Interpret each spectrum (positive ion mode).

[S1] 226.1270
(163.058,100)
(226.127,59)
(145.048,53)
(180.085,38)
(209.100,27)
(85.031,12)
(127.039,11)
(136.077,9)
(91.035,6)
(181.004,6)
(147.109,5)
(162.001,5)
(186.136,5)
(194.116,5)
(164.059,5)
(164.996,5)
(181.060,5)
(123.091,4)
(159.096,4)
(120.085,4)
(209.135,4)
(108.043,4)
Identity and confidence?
Ion formula C8H20NO6+; adduct and structure open. Class: Organooxygen compounds. Estimated probability 1.00. RT = 0.6 min.
Annotated peaks: 127.039 C6H7O3+ (C2H13NO3 lost); 145.048 C6H9O4+ (C2H11NO2 lost); 163.058 C6H11O5+ (C2H9NO lost); 180.085 C6H14NO5+ (C2H6O lost); 209.100 C8H17O6+ (NH3 lost); 226.127 C8H20NO6+ precursor

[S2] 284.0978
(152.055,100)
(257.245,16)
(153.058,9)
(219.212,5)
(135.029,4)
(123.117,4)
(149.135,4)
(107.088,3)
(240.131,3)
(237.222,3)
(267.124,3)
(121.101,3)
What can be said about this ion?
Likely formula C10H13N5O5 ([M+H]+, ion C10H14N5O5+). Class: Purine nucleosides. Estimated probability 0.91. RT = 0.8 min

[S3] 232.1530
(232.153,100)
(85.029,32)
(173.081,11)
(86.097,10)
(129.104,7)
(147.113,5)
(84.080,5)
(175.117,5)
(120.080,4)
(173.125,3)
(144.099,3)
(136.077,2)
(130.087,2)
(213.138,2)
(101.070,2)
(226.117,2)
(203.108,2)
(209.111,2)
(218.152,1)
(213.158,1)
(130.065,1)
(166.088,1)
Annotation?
Ion formula C11H22NO4+; adduct and structure open. Estimated probability 0.98. RT = 1.8 min.
Annotated peaks: 84.080 C5H10N+; 85.029 C4H5O2+; 86.097 C5H12N+; 120.080 C8H10N+; 130.065 C9H8N+; 130.087 C6H12NO2+; 173.081 C8H13O4+ (C3H9N lost); 232.153 C11H22NO4+ precursor

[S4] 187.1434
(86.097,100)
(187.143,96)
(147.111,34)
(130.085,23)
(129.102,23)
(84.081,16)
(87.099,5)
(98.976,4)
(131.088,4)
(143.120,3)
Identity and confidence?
Ion formula C9H19N2O2+; adduct and structure open. Estimated probability 0.97. RT = 1.8 min.
Annotated peaks: 84.081 C5H10N+; 86.097 C5H12N+; 129.102 C6H13N2O+ (C3H6O lost); 130.085 C6H12NO2+ (C3H7N lost); 147.111 C6H15N2O2+ (C3H4 lost); 187.143 C9H19N2O2+ precursor

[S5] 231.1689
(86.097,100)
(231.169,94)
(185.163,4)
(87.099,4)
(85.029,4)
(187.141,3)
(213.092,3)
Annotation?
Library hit: H-Ile-Val-OH; C11H22N2O3; [M+H]+; CCC(C)C(N)C(=O)NC(C(=O)O)C(C)C. Could also be CCCCNCC(=O)NC(C(=O)O)C(C)C. Class: Carboxylic acids and derivatives. RT = 1.8 min.
Annotated peaks: 85.029 C4H5O2+; 86.097 C5H12N+; 185.163 C10H21N2O+ (CH2O2 lost); 231.169 C11H23N2O3+ precursor

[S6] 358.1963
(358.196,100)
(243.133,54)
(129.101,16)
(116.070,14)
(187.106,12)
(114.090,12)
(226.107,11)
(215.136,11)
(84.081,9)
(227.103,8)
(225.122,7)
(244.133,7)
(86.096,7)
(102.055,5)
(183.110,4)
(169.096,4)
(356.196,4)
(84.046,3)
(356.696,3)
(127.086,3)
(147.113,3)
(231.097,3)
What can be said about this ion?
Likely formula C16H27N3O6 ([M+H]+, ion C16H28N3O6+). Class: Carboxylic acids and derivatives. Estimated probability 0.93. RT = 1.8 min.
Ranked candidates for C16H27N3O6 [M+H]+: 17% NCCCCCC(=O)NC(CCC(=O)O)C(=O)N1CCCC1C(=O)O (in silico); 83% something else
Annotated peaks: 84.081 C5H10N+; 86.096 C5H12N+; 102.055 C4H8NO2+; 114.090 C6H12NO+; 116.070 C5H10NO2+; 127.086 C6H11N2O+; 129.101 C6H13N2O+; 147.113 C6H15N2O2+; 169.096 C8H13N2O2+; 183.110 C9H15N2O2+; 187.106 C8H15N2O3+; 225.122 C11H17N2O3+; 226.107 C11H16NO4+; 227.103 C10H15N2O4+; 231.097 C9H15N2O5+; 243.133 C11H19N2O4+; 244.133 C15H18NO2+; 358.196 C16H28N3O6+ precursor

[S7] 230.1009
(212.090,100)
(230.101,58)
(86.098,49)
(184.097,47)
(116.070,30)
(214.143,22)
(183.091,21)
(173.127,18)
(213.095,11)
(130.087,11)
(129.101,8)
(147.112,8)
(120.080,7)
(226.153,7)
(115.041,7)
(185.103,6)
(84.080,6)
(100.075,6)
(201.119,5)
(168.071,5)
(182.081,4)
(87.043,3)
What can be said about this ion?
Best ion formula, uncertain: C10H16NO5+. Estimated probability 0.57. RT = 2.1 min.
Annotated peaks: 84.080 C5H10N+; 86.098 C5H12N+; 100.075 C5H10NO+; 116.070 C5H10NO2+; 120.080 C8H10N+; 130.087 C6H12NO2+; 184.097 C9H14NO3+ (CH2O2 lost); 212.090 C10H14NO4+ (H2O lost); 230.101 C10H16NO5+ precursor

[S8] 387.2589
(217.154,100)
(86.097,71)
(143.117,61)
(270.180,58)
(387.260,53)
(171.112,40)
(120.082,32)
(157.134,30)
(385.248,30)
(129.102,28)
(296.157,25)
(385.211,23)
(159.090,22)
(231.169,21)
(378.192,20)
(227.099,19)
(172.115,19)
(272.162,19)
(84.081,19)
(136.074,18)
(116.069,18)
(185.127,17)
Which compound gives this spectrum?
Likely formula C18H34N4O5 ([M+H]+, ion C18H35N4O5+). Estimated probability 0.93. RT = 2.4 min.
Annotated peaks: 84.081 C5H10N+; 86.097 C5H12N+; 116.069 C5H10NO2+; 120.082 C8H10N+; 129.102 C6H13N2O+; 143.117 C7H15N2O+; 157.134 C8H17N2O+; 159.090 C10H11N2+; 171.112 C8H15N2O2+; 185.127 C9H17N2O2+; 217.154 C10H21N2O3+; 231.169 C11H23N2O3+; 270.180 C13H24N3O3+; 272.162 C17H22NO2+; 387.260 C18H35N4O5+ precursor

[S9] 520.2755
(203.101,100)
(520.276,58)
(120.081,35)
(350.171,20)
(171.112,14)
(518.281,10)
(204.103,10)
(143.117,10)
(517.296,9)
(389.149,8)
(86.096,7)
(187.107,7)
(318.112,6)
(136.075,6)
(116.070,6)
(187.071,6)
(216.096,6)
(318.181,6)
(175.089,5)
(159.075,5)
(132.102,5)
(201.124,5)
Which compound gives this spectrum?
Likely formula C25H37N5O7 ([M+H]+, ion C25H38N5O7+). Class: Polypeptides. Estimated probability 0.93. RT = 2.6 min.
Annotated peaks: 86.096 C5H12N+; 116.070 C5H10NO2+; 120.081 C8H10N+; 132.102 C6H14NO2+; 136.075 C8H10NO+; 143.117 C7H15N2O+; 159.075 C6H11N2O3+; 171.112 C8H15N2O2+; 187.071 C7H11N2O4+; 187.107 C8H15N2O3+; 201.124 C9H17N2O3+; 203.101 C8H15N2O4+; 216.096 C8H14N3O4+; 520.276 C25H38N5O7+ precursor

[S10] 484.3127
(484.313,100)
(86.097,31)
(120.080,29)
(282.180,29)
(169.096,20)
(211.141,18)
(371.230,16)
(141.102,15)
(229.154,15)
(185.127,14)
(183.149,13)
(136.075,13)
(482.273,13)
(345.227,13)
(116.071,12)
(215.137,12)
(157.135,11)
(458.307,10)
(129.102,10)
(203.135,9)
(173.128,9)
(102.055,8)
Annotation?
Likely formula C23H41N5O6 ([M+H]+, ion C23H42N5O6+). Class: Polypeptides. Estimated probability 0.91. RT = 2.8 min.
Annotated peaks: 86.097 C5H12N+; 102.055 C4H8NO2+; 116.071 C5H10NO2+; 120.080 C8H10N+; 129.102 C6H13N2O+; 136.075 C8H10NO+; 141.102 C7H13N2O+; 169.096 C8H13N2O2+; 173.128 C8H17N2O2+; 183.149 C10H19N2O+; 185.127 C9H17N2O2+; 211.141 C6H19N4O4+; 215.137 C10H19N2O3+; 229.154 C11H21N2O3+; 282.180 C14H24N3O3+; 345.227 C18H33O6+; 484.313 C23H42N5O6+ precursor

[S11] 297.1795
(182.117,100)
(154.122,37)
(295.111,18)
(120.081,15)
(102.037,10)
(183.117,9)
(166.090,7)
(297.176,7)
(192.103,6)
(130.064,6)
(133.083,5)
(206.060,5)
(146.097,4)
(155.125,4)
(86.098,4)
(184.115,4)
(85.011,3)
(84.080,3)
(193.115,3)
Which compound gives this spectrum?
Likely formula C15H24N2O4 ([M+H]+, ion C15H25N2O4+). Estimated probability 0.96. RT = 3.1 min.
Annotated peaks: 120.081 C8H10N+; 130.064 C9H8N+; 146.097 C10H12N+; 154.122 C9H16NO+; 182.117 C10H16NO2+

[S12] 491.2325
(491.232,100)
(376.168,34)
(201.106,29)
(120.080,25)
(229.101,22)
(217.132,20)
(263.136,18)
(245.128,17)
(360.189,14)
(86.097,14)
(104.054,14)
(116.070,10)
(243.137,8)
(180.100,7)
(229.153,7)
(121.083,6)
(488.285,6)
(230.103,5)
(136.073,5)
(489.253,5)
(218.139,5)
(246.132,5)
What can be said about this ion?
Likely formula C24H34N4O5S ([M+H]+, ion C24H35N4O5S+). Class: Polypeptides. Estimated probability 0.91. RT = 3.4 min.
Ranked candidates for C24H34N4O5S [M+H]+: 22% CSCCC(N)C(=O)N1CCCC1C(=O)NC(Cc1ccccc1)C(=O)N1CCCC1C(=O)O (in silico); 78% something else
Annotated peaks: 86.097 C5H12N+; 104.054 C4H10NS+; 116.070 C5H10NO2+; 120.080 C8H10N+; 201.106 C9H17N2OS+; 217.132 C13H17N2O+; 218.139 C10H20NO4+; 229.153 C11H21N2O3+; 243.137 C16H19O2+; 245.128 C14H17N2O2+; 360.189 C19H26N3O4+; 376.168 C19H26N3O3S+; 491.232 C24H35N4O5S+ precursor

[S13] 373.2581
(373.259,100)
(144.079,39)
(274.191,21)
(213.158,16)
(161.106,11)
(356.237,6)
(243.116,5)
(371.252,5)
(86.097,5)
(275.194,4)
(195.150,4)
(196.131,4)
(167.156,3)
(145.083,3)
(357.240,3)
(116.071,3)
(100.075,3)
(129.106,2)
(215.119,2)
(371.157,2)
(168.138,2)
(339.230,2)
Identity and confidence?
Likely formula C21H32N4O2 ([M+H]+, ion C21H33N4O2+). Class: Carboxylic acids and derivatives. Estimated probability 0.90. RT = 3.7 min.
Annotated peaks: 86.097 C5H12N+; 100.075 C5H10NO+; 116.071 C5H10NO2+; 144.079 C10H10N+; 161.106 C10H13N2+; 168.138 C10H18NO+; 195.150 C11H19N2O+; 213.158 C11H21N2O2+; 274.191 C16H24N3O+ (C5H9NO lost); 373.259 C21H33N4O2+ precursor

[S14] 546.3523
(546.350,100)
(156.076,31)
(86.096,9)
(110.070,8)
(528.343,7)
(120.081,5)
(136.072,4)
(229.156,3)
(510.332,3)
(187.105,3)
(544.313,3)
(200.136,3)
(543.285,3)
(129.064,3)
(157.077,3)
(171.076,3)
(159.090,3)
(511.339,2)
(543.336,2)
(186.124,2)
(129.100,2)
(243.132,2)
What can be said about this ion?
Likely formula C30H47N3O6 ([M+H]+, ion C30H48N3O6+). Class: Steroids and steroid derivatives. Estimated probability 0.91. RT = 3.8 min.
Ranked candidates for C30H47N3O6 [M+H]+: 30% CC(CCC(=O)O)C1CCC2C3C(O)CC4CC(NC(Cc5cnc[nH]5)C(=O)O)CCC4(C)C3CC(O)C12C; 8% His-CA, CC(CCC(=O)NC(Cc1cnc[nH]1)C(=O)O)C1CCC2C3C(O)CC4CC(O)CCC4(C)C3CC(O)C12C; 5% His-bMCA, CC(CCC(=O)NC(Cc1cnc[nH]1)C(=O)O)C1CCC2C3C(O)C(O)C4CC(O)CCC4(C)C3CCC12C (in silico); 57% something else
Annotated peaks: 86.096 C5H12N+; 110.070 C5H8N3+; 120.081 C8H10N+; 129.100 C6H13N2O+; 136.072 C3H10N3O3+; 156.076 C6H10N3O2+; 159.090 C10H11N2+; 171.076 C7H11N2O3+; 187.105 C8H15N2O3+; 243.132 C11H19N2O4+; 510.332 C30H44N3O4+ (2 H2O lost); 528.343 C30H46N3O5+ (H2O lost); 546.350 C30H48N3O6+ precursor

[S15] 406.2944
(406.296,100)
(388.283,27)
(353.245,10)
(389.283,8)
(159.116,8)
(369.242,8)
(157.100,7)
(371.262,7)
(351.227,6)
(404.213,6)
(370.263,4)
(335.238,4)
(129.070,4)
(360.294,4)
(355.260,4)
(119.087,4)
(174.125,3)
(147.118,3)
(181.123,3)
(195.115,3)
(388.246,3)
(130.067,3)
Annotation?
Ion formula C24H40NO4+; adduct and structure open. Estimated probability 0.91. RT = 4.1 min.
Ranked candidates: 9% CC(CCC(=O)O)C1CCC2C3C(O)CC4CC(N)CCC4(C)C3CC(=O)C12C as [M+H]+; 6% CC(CCC(=O)O)C1(N)CCC2C3C(=O)CC4CC(O)CCC4(C)C3CCC21C as [M+H]+; 5% 3,12-Diketocholanic acid, CC(CCC(=O)O)C1CCC2C3CCC4CC(=O)CCC4(C)C3CC(=O)C12C as [M+NH4]+; 80% something else
Annotated peaks: 129.070 C10H9+; 147.118 C11H15+; 157.100 C12H13+; 159.116 C12H15+; 181.123 C11H17O2+; 195.115 C15H15+; 335.238 C24H31O+ (H9NO3 lost); 353.245 C24H33O2+ (2 H2O + NH3 lost); 388.283 C24H38NO3+ (H2O lost); 406.296 C24H40NO4+ precursor

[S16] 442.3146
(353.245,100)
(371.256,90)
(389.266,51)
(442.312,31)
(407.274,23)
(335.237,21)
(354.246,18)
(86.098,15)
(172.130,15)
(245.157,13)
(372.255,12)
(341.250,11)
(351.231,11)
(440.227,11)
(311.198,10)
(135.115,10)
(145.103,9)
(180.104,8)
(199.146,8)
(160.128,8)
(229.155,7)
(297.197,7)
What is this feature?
Ion formula C24H44NO6+; adduct and structure open. Class: Steroids and steroid derivatives. Estimated probability 0.99. RT = 4.3 min.
Ranked candidates for C24H40O6 [M+NH4]+: 26% CC(CCC(=O)O)C1CCC2C3C(O)C(O)C4CC(O)CCC4(C)C3CC(O)C12C; 16% CC(CCC(=O)O)C1CCC2C3C(O)CC4CCC(O)C(O)C4(C)C3CC(O)C12C; 10% CC(CCC(=O)O)C1CCC2C3C(O)CC4(O)CC(O)CCC4(C)C3CC(O)C12C; 7% CC(CCC(=O)O)C1CCC2C3C(O)CC4C(O)CC(O)CC4(C)C3CC(O)C12C; 6% CC(CCC(=O)O)C1CCC2C3C(O)C(O)C4CCC(O)CC4(C)C3CC(O)C12C; 35% something else
Annotated peaks: 135.115 C10H15+; 199.146 C15H19+; 311.198 C21H27O2+; 353.245 C24H33O2+ (H11NO4 lost); 371.256 C24H35O3+ (H9NO3 lost); 372.255 C23H34NO3+ (CH10O3 lost); 389.266 C24H37O4+ (2 H2O + NH3 lost); 407.274 C24H39O5+ (H2O + NH3 lost); 442.312 C24H44NO6+ precursor

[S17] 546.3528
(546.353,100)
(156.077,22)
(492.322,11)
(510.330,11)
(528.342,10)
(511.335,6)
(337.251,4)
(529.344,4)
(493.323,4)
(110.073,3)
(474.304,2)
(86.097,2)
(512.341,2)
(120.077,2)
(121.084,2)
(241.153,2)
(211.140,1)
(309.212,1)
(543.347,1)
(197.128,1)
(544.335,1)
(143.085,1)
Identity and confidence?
[M+H]+ of C30H47N3O6. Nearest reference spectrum His-CA, c1(CC(NC(=O)CCC(C)C2CCC3C4C(O)CC5CC(O)CCC5(C)C4CC(O)C23C)C(=O)O)c[nH]cn1; the fit is partial, so an isomer is as likely. The spectrum does not separate it from His-bMCA (CC(CCC(=O)NC(Cc1c[nH]cn1)C(=O)O)C1CCC2C3C(O)C(O)C4CC(O)CCC4(C)C3CCC12C). RT = 4.3 min.
Annotated peaks: 156.077 C6H10N3O2+; 337.251 C24H33O+; 492.322 C30H42N3O3+ (3 H2O lost); 510.330 C30H44N3O4+ (2 H2O lost); 528.342 C30H46N3O5+ (H2O lost); 546.353 C30H48N3O6+ precursor

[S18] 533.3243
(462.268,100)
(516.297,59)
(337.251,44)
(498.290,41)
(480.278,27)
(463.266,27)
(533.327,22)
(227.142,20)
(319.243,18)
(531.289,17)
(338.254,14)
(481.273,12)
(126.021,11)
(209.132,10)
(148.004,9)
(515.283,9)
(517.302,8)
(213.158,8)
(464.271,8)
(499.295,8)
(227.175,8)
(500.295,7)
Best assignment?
Level 3: C26H45NO7S | [M+NH4]+ | Taurocholic acid or isomer | CC(CCC(=O)NCCS(=O)(=O)O)C1CCC2C3C(O)CC4CC(O)CCC4(C)C3CC(O)C12C. Belongs to Lipids and lipid-like molecules / Steroids and steroid derivatives. RT = 4.6 min.
Annotated peaks: 126.021 C2H8NO3S+; 213.158 C11H21N2O2+; 227.142 C16H19O+; 227.175 C12H23N2O2+; 462.268 C26H40NO4S+ (H9NO3 lost); 463.266 C23H43O7S+ (C3H6N2 lost); 480.278 C26H42NO5S+ (2 H2O + NH3 lost); 498.290 C26H44NO6S+ (H2O + NH3 lost); 516.297 C26H46NO7S+ (NH3 lost); 533.327 C26H49N2O7S+ precursor

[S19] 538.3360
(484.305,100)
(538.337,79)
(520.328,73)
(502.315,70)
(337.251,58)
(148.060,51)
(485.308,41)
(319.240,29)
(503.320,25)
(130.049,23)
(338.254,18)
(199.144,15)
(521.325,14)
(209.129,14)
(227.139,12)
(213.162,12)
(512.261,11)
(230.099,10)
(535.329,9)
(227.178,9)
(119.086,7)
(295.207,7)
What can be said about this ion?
Level 3: C29H47NO8 | [M+H]+ | Glu-CA or isomer | CC(CCC(=O)NC(CCC(=O)O)C(=O)O)C1CCC2C3C(O)CC4CC(O)CCC4(C)C3CC(O)C12C. RT = 5.0 min.
Annotated peaks: 119.086 C9H11+; 130.049 C5H8NO3+; 148.060 C5H10NO4+; 213.162 C16H21+; 227.178 C17H23+; 295.207 C21H27O+; 484.305 C29H42NO5+ (3 H2O lost); 502.315 C29H44NO6+ (2 H2O lost); 520.328 C29H46NO7+ (H2O lost); 538.337 C29H48NO8+ precursor

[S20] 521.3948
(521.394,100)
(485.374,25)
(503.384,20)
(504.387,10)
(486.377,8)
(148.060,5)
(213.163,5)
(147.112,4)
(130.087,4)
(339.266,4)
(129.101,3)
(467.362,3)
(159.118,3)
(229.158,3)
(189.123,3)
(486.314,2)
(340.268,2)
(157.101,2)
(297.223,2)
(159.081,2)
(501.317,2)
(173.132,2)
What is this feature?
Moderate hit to Lys-DCA, CC(CCC(=O)NC(CCCCN)C(=O)O)C1CCC2C3CCC4CC(O)CCC4(C)C3CC(O)C12C; C30H52N2O5 as [M+H]+. The formula is firmer than the structure. Could also be Lys-CDCA (CC(CCC(=O)NC(CCCCN)C(=O)O)C1CCC2C3C(O)CC4CC(O)CCC4(C)C3CCC12C). RT = 5.0 min.
Annotated peaks: 129.101 C6H13N2O+; 130.087 C6H12NO2+; 147.112 C6H15N2O2+; 213.163 C16H21+; 229.158 C16H21O+; 467.362 C30H47N2O2+ (3 H2O lost); 485.374 C30H49N2O3+ (2 H2O lost); 503.384 C30H51N2O4+ (H2O lost); 521.394 C30H53N2O5+ precursor

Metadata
Sample origin: Mus musculus
Instrument: maXis
Preparation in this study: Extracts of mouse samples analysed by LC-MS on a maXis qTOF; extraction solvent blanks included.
Genotype: wild type
Model: MUP-uPA
Project: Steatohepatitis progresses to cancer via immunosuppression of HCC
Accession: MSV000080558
